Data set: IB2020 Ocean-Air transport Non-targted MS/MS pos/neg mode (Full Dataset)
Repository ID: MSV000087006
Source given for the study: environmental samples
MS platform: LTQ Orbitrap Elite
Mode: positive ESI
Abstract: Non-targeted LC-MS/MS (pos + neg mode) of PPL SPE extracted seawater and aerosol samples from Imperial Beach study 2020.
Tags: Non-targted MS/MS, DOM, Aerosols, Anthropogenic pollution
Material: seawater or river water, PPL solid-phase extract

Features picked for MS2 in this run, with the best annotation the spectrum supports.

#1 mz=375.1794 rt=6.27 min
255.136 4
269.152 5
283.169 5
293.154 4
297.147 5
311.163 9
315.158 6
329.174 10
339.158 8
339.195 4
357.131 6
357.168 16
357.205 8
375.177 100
The ion is C21H27O6+. (p = 0.97).
Assigned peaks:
  375.177: precursor
  357.168: C21H25O5+ loss of H2O
  339.158: C21H23O4+ loss of 2 H2O
  329.174: C20H25O4+ loss of CH2O2
  315.158: C19H23O4+ loss of C2H4O2
  311.163: C20H23O3+ loss of CH2O2 + H2O
  297.147: C19H21O3+ loss of C2H6O3
  269.152: C18H21O2+
  255.136: C17H19O2+

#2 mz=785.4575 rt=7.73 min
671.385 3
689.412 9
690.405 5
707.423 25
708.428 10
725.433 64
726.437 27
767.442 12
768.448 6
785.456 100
No annotation.

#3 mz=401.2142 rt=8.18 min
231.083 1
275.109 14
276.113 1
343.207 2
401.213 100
Likely formula C18H34O8 ([M+Na]+, ion C18H34NaO8+). Class: Carboxylic acids and derivatives. (p = 0.98).
Structure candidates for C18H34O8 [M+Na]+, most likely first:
  CCCCCCCC(=O)OCCOCCOCCOCCOCC(=O)O: 48%
  CCCCC(CC)C(=O)OCCOCCOCCOCCOCC(=O)O: 25%
  not listed: 27%
Assigned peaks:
  401.213: precursor
  343.207: C16H32NaO6+ loss of C2H2O2
  275.109: C10H20NaO7+
  231.083: C8H16NaO6+

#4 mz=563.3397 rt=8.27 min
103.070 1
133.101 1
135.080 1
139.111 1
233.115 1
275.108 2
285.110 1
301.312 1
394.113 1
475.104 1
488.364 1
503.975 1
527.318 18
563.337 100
Likely formula C26H52O11 ([M+Na]+, ion C26H52NaO11+). This ion alone may not settle the call. (p = 0.92).
Assigned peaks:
  563.337: precursor
  275.108: C10H20NaO7+
  139.111: C9H15O+
  133.101: C10H13+

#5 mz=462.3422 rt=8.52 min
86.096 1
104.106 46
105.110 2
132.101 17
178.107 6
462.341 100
The ion is C24H48NO7+. (p = 0.90).
Assigned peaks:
  462.341: precursor
  178.107: C7H16NO4+
  132.101: C6H14NO2+
  104.106: C5H14NO+

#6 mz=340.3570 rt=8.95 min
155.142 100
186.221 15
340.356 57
The ion is C22H46NO+. (p = 1.00).
Assigned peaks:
  340.356: precursor
  186.221: C12H28N+
  155.142: C10H19O+

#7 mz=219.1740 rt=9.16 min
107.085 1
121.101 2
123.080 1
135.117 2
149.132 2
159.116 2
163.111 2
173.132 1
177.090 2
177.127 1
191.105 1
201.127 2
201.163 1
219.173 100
The ion is C15H23O+. (p = 1.00).
Assigned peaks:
  219.173: precursor
  201.163: C15H21+ loss of H2O
  177.127: C12H17O+ loss of C3H6
  173.132: C13H17+ loss of C2H6O
  163.111: C11H15O+ loss of C4H8
  159.116: C12H15+ loss of C3H8O
  149.132: C11H17+ loss of C4H6O
  135.117: C10H15+ loss of C5H8O
  123.080: C8H11O+ loss of C7H12
  121.101: C9H13+ loss of C6H10O
  107.085: C8H11+

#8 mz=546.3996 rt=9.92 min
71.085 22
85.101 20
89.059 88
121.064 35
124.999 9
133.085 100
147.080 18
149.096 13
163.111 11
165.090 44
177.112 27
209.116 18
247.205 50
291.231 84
The ion is C29H56NO8+. Class: Benzene and substituted derivatives. (p = 1.00).
Assigned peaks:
  291.231: C19H31O2+
  247.205: C17H27O+
  209.116: C12H17O3+
  165.090: C10H13O2+
  163.111: C11H15O+
  149.096: C10H13O+
  147.080: C10H11O+
  121.064: C8H9O+
  85.101: C6H13+
  71.085: C5H11+

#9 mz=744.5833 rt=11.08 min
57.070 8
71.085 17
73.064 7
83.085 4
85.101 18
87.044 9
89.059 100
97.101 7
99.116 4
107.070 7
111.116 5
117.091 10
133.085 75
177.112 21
Likely formula C38H78O12 ([M+NH4]+, ion C38H82NO12+). Class: Organooxygen compounds. (p = 0.98).
Structure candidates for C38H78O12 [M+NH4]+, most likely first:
  CCCCCCCCCCCCCCCCOCCOCCOCCOCCOCCOCCOCCOCCOCCOCCOCCO: 44%
  not listed: 56%
Assigned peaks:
  177.112: C8H17O4+
  133.085: C6H13O3+
  117.091: C6H13O2+
  111.116: C8H15+
  107.070: C4H11O3+
  97.101: C7H13+
  89.059: C4H9O2+
  87.044: C4H7O2+
  85.101: C6H13+
  83.085: C6H11+
  73.064: C4H9O+
  71.085: C5H11+
  57.070: C4H9+

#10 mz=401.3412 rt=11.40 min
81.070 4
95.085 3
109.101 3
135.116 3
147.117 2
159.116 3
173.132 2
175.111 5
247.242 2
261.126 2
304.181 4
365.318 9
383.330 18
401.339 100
The ion is C27H45O2+. (p = 1.00).
Assigned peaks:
  401.339: precursor
  383.330: C27H43O+ loss of H2O
  365.318: C27H41+ loss of 2 H2O
  247.242: C18H31+
  175.111: C12H15O+
  173.132: C13H17+
  159.116: C12H15+
  147.117: C11H15+
  135.116: C10H15+
  109.101: C8H13+
  95.085: C7H11+
  81.070: C6H9+

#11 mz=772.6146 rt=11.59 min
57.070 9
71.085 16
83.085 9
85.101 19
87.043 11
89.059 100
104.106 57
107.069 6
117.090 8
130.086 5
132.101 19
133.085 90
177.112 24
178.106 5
The ion is C40H86NO12+. Class: Organooxygen compounds. (p = 0.91).
Assigned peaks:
  178.106: C7H16NO4+
  177.112: C8H17O4+
  133.085: C6H13O3+
  117.090: C6H13O2+
  107.069: C4H11O3+
  89.059: C4H9O2+
  87.043: C4H7O2+
  85.101: C6H13+
  83.085: C6H11+
  71.085: C5H11+
  57.070: C4H9+
